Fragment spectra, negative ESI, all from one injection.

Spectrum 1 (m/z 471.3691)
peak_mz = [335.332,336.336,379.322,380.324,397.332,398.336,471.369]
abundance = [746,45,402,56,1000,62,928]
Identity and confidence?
The ion is C27H51O6-. Confidence 1.00. CE 27.5.
Fragment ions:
- 471.369 C27H51O6- (precursor)
- 397.332 C24H45O4- loss of C3H6O2
- 379.322 C24H43O3- loss of C3H8O3
- 335.332 C23H43O-

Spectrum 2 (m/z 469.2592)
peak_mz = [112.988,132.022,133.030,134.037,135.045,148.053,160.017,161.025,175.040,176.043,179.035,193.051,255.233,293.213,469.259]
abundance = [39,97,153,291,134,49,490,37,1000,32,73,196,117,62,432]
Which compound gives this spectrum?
C28H37O6-; most likely C28H38O6 as [M-H]-. No structure assigned. Confidence 0.99. CE 27.5.
Fragment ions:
- 469.259 C28H37O6- (precursor)
- 293.213 C18H29O3-
- 255.233 C16H31O2-
- 193.051 C10H9O4-
- 179.035 C9H7O4-
- 175.040 C10H7O3-
- 135.045 C8H7O2-
- 134.037 C8H6O2-•
- 133.030 C8H5O2-

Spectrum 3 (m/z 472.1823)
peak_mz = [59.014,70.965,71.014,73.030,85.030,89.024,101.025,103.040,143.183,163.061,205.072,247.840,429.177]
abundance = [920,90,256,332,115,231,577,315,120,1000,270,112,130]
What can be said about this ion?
C21H30NO11-; most likely C21H31NO11 as [M-H]-. No structure assigned. Confidence 0.91. CE 27.5.
Fragment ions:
- 429.177 C20H29O10- loss of HNCO
- 205.072 C8H13O6-
- 163.061 C6H11O5-
- 103.040 C4H7O3-
- 101.025 C4H5O3-
- 89.024 C3H5O3-
- 85.030 C4H5O2-
- 73.030 C3H5O2-
- 71.014 C3H3O2-
- 59.014 C2H3O2-

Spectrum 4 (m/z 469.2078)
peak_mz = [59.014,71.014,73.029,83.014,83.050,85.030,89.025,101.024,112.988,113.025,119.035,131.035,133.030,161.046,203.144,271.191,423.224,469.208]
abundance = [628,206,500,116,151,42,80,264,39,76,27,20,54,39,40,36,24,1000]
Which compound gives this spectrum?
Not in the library, but it fragments like a known compound (CC(C=CC1(O)C2(C)COC1(C)CC(OC1OC(CO)C(O)C(O)C1O)C2)=CC(=O)O) offset by +26.0157 = +C2H2. So [M-H]- of C23H34O10. Likely change: C2H2 more (two carbons and a double bond). The formula is firmer than the structure. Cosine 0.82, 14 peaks. CE 27.5.
Fragment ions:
- 469.208 C23H33O10- (precursor)
- 161.046 C6H9O5-
- 119.035 C4H7O4-
- 113.025 C5H5O3-
- 101.024 C4H5O3-
- 89.025 C3H5O3-
- 85.030 C4H5O2-
- 83.050 C5H7O-
- 83.014 C4H3O2-
- 73.029 C3H5O2-
- 71.014 C3H3O2-
- 59.014 C2H3O2-

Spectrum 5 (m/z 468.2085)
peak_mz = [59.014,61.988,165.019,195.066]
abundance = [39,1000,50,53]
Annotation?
Formula only (level 4): ion C19H34NO12-; adduct uncertain. CE 27.5.
Fragment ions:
- 195.066 C10H11O4-
- 165.019 C8H5O4-

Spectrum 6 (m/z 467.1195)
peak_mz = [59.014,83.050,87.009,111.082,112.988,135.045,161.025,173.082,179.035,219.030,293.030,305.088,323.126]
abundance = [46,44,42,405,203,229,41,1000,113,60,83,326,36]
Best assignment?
Ion formula probably C21H23O12-. Confidence 0.82. CE 27.5.
Fragment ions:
- 305.088 C12H17O9-
- 293.030 C13H9O8-
- 219.030 C11H7O5-
- 179.035 C9H7O4-
- 173.082 C8H13O4-
- 161.025 C9H5O3-
- 135.045 C8H7O2-
- 112.988 C4HO4-
- 111.082 C7H11O-
- 87.009 C3H3O3-
- 83.050 C5H7O-
- 59.014 C2H3O2-

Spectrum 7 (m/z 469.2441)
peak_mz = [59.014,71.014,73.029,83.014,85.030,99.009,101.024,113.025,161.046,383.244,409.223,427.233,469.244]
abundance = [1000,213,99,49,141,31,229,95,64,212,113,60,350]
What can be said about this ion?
The ion is C24H37O9-. Confidence 0.99. CE 27.5.
Fragment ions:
- 469.244 C24H37O9- (precursor)
- 427.233 C22H35O8- loss of C2H2O
- 409.223 C22H33O7- loss of C2H4O2
- 383.244 C21H35O6- loss of C3H2O3
- 161.046 C6H9O5-
- 113.025 C5H5O3-
- 101.024 C4H5O3-
- 85.030 C4H5O2-
- 83.014 C4H3O2-
- 73.029 C3H5O2-
- 71.014 C3H3O2-
- 59.014 C2H3O2-

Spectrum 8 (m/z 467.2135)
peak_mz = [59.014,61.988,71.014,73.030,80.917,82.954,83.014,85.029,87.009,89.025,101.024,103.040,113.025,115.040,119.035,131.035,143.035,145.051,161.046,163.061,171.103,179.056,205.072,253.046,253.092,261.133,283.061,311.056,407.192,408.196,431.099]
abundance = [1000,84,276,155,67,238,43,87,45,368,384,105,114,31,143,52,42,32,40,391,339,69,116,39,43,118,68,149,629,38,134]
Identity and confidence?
The ion is C20H35O12-. Likely class: Fatty Acyls. Confidence 1.00. CE 27.5.
Fragment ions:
- 407.192 C18H31O10- loss of C2H4O2
- 205.072 C8H13O6-
- 179.056 C6H11O6-
- 171.103 C9H15O3-
- 163.061 C6H11O5-
- 161.046 C6H9O5-
- 143.035 C6H7O4-
- 131.035 C5H7O4-
- 119.035 C4H7O4-
- 113.025 C5H5O3-
- 103.040 C4H7O3-
- 101.024 C4H5O3-
- 89.025 C3H5O3-
- 87.009 C3H3O3-
- 85.029 C4H5O2-
- 83.014 C4H3O2-
- 73.030 C3H5O2-
- 71.014 C3H3O2-
- 59.014 C2H3O2-

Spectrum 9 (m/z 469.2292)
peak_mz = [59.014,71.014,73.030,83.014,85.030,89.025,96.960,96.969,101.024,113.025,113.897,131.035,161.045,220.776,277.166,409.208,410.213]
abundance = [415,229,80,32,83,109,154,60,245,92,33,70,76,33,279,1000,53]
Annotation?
The ion is C20H37O12-. Likely class: Fatty Acyls. Confidence 1.00. CE 27.5.
Fragment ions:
- 409.208 C18H33O10- loss of C2H4O2
- 277.166 C13H25O6-
- 161.045 C6H9O5-
- 131.035 C5H7O4-
- 113.025 C5H5O3-
- 101.024 C4H5O3-
- 89.025 C3H5O3-
- 85.030 C4H5O2-
- 73.030 C3H5O2-
- 71.014 C3H3O2-
- 59.014 C2H3O2-

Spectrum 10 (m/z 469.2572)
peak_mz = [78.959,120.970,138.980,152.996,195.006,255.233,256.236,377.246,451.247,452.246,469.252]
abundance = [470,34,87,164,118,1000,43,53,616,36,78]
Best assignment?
Ion formula probably C21H42O9P-. Likely class: Glycerophospholipids. Confidence 0.70. CE 27.5.
Fragment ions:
- 451.247 C21H40O8P- loss of H2O
- 377.246 C19H38O5P- loss of C2H4O4
- 255.233 C16H31O2-
- 195.006 C5H8O6P-
- 152.996 C3H6O5P-
- 138.980 C2H4O5P-
- 78.959 O3P-
Candidates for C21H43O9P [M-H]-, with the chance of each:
- CCCCCCCCCCCCCCCC(=O)OCC(O)COP(=O)(O)OCC(O)O (in silico) 10%
- not listed 90%

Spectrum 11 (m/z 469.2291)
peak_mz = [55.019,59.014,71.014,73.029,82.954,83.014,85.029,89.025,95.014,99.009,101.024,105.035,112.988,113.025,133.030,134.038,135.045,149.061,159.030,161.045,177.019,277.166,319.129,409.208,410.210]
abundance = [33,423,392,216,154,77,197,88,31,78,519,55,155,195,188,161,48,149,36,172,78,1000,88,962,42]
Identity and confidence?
The ion is C20H37O12-. Likely class: Fatty Acyls. Confidence 1.00. CE 27.5.
Fragment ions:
- 409.208 C18H33O10- loss of C2H4O2
- 277.166 C13H25O6-
- 177.019 C9H5O4-
- 161.045 C6H9O5-
- 149.061 C9H9O2-
- 135.045 C8H7O2-
- 134.038 C8H6O2-•
- 133.030 C8H5O2-
- 113.025 C5H5O3-
- 112.988 C4HO4-
- 105.035 C7H5O-
- 101.024 C4H5O3-
- 99.009 C4H3O3-
- 89.025 C3H5O3-
- 85.029 C4H5O2-
- 83.014 C4H3O2-
- 73.029 C3H5O2-
- 71.014 C3H3O2-
- 59.014 C2H3O2-

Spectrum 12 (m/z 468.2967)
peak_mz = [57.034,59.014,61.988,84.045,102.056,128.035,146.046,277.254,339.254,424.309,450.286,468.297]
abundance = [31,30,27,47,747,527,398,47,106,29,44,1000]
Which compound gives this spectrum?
C25H42NO7-; most likely C25H43NO7 as [M-H]-. No structure assigned. Confidence 0.97. CE 27.5.
Fragment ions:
- 468.297 C25H42NO7- (precursor)
- 450.286 C25H40NO6- loss of H2O
- 339.254 C20H35O4-
- 277.254 C19H33O-
- 146.046 C5H8NO4-
- 128.035 C5H6NO3-
- 102.056 C4H8NO2-
- 84.045 C4H6NO-
- 59.014 C2H3O2-
- 57.034 C3H5O-

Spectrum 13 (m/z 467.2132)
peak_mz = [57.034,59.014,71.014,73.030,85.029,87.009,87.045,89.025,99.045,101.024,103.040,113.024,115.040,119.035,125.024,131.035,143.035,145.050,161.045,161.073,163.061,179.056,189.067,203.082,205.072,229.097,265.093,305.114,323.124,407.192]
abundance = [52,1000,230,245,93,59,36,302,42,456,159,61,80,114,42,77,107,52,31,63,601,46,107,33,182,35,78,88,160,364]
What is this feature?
The ion is C20H35O12-. Likely class: Fatty Acyls. Confidence 1.00. CE 27.5.
Fragment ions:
- 407.192 C18H31O10- loss of C2H4O2
- 265.093 C10H17O8-
- 205.072 C8H13O6-
- 179.056 C6H11O6-
- 163.061 C6H11O5-
- 145.050 C6H9O4-
- 143.035 C6H7O4-
- 131.035 C5H7O4-
- 125.024 C6H5O3-
- 119.035 C4H7O4-
- 115.040 C5H7O3-
- 113.024 C5H5O3-
- 103.040 C4H7O3-
- 101.024 C4H5O3-
- 99.045 C5H7O2-
- 89.025 C3H5O3-
- 87.009 C3H3O3-
- 85.029 C4H5O2-
- 73.030 C3H5O2-
- 71.014 C3H3O2-
- 59.014 C2H3O2-
- 57.034 C3H5O-

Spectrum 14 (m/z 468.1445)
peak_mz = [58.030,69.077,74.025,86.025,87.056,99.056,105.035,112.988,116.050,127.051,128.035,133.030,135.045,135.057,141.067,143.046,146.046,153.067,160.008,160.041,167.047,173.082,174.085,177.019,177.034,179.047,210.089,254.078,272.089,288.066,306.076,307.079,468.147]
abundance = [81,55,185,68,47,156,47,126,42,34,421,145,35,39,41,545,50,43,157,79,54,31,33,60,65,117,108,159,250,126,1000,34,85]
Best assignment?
C20H26N3O8S-; most likely C20H27N3O8S as [M-H]-. No structure assigned. Likely class: Carboxylic acids and derivatives. Confidence 0.97. CE 27.5.
Fragment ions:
- 468.147 C20H26N3O8S- (precursor)
- 306.076 C10H16N3O6S-
- 288.066 C10H14N3O5S-
- 272.089 C10H14N3O6-
- 254.078 C10H12N3O5-
- 210.089 C9H12N3O3-
- 179.047 C8H7N2O3-
- 177.019 C9H5O4-
- 167.047 C7H7N2O3-
- 160.041 C9H6NO2-
- 160.008 C5H6NO3S-
- 153.067 C7H9N2O2-
- 146.046 C5H8NO4-
- 143.046 C5H7N2O3-
- 141.067 C6H9N2O2-
- 133.030 C8H5O2-
- 128.035 C5H6NO3-
- 116.050 C8H6N-
- 112.988 C4HO4-
- 105.035 C7H5O-
- 99.056 C4H7N2O-
- 87.056 C3H7N2O-
- 86.025 C3H4NO2-
- 74.025 C2H4NO2-
- 58.030 C2H4NO-

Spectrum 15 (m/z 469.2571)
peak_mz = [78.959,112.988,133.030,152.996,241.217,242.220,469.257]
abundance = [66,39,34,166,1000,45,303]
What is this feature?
Level 3: LPG 15:0 | C21H43O9P | [M-H]-. The spectrum gives chain length, not branching or attachment site. CE 27.5.
Fragment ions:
- 469.257 C21H42O9P- (precursor)
- 241.217 C15H29O2-
- 152.996 C3H6O5P-
- 78.959 O3P-

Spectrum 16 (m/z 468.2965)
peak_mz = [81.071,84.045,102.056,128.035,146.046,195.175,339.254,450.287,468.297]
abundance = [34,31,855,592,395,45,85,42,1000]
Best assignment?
C25H42NO7-; most likely C25H43NO7 as [M-H]-. No structure assigned. Confidence 0.97. CE 27.5.
Fragment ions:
- 468.297 C25H42NO7- (precursor)
- 450.287 C25H40NO6- loss of H2O
- 339.254 C20H35O4-
- 195.175 C13H23O-
- 146.046 C5H8NO4-
- 128.035 C5H6NO3-
- 102.056 C4H8NO2-

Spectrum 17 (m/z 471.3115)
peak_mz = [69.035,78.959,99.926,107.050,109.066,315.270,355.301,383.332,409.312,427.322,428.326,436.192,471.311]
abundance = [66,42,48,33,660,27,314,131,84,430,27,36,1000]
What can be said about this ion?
C29H43O5-; most likely C29H44O5 as [M-H]-. No structure assigned. Confidence 0.94. CE 27.5.
Fragment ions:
- 471.311 C29H43O5- (precursor)
- 427.322 C28H43O3- loss of CO2
- 409.312 C28H41O2- loss of CH2O3
- 383.332 C27H43O- loss of C2O4
- 355.301 C25H39O-
- 315.270 C22H35O-
- 109.066 C7H9O-
- 107.050 C7H7O-
- 69.035 C4H5O-

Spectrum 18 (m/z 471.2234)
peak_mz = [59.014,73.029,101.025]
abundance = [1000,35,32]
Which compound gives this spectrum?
Level 4: C23H36O10 | [M-H]-. CE 27.5.
Fragment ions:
- 59.014 C2H3O2-

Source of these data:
Source given for the study: Sagittaria trifolia
Mass spectrometer: Q Exactive
Project: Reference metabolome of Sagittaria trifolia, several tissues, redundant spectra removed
